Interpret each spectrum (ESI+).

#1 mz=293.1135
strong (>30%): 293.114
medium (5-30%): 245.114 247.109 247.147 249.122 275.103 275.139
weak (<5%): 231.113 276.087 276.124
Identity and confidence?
Composition C14H17N2O5+; not identified further. tR 67 s.
Fragment ions: 293.114 C14H17N2O5+ precursor; 276.087 C14H14NO5+ (loss of NH3); 275.103 C14H15N2O4+ (loss of H2O); 231.113 C13H15N2O2+ (loss of CH2O3)

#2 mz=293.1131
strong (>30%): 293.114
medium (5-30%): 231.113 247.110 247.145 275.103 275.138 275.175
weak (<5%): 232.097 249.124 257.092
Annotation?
Composition C14H17N2O5+; not identified further. tR 91 s.
Fragment ions: 293.114 C14H17N2O5+ precursor; 275.103 C14H15N2O4+ (loss of H2O); 257.092 C14H13N2O3+ (loss of 2 H2O); 249.124 C13H17N2O3+ (loss of CO2); 232.097 C13H14NO3+ (loss of CH3NO2); 231.113 C13H15N2O2+ (loss of CH2O3)

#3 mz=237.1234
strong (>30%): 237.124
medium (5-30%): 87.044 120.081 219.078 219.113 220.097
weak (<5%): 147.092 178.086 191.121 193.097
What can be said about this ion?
C12H17N2O3+; most likely C12H16N2O3 as [M+H]+. No structure assigned. tR 119 s.
Fragment ions: 237.124 C12H17N2O3+ precursor; 220.097 C12H14NO3+ (loss of NH3); 219.113 C12H15N2O2+ (loss of H2O); 193.097 C10H13N2O2+ (loss of C2H4O); 178.086 C10H12NO2+ (loss of C2H5NO); 147.092 C9H11N2+ (loss of C3H6O3); 120.081 C8H10N+ (loss of C4H7NO3); 87.044 C4H7O2+ (loss of C8H10N2O)

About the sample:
Source given for the study: environmental samples
MS platform: Q Exactive
Study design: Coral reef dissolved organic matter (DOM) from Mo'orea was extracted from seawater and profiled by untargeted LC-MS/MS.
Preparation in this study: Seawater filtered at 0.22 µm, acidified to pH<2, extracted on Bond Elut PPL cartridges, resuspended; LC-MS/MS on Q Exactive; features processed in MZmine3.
Method: Q Exactive LC-MS/MS, PPL extract
Material: seawater DOM (PPL extract)
Setting: coral reef, Mo'orea
Dataset: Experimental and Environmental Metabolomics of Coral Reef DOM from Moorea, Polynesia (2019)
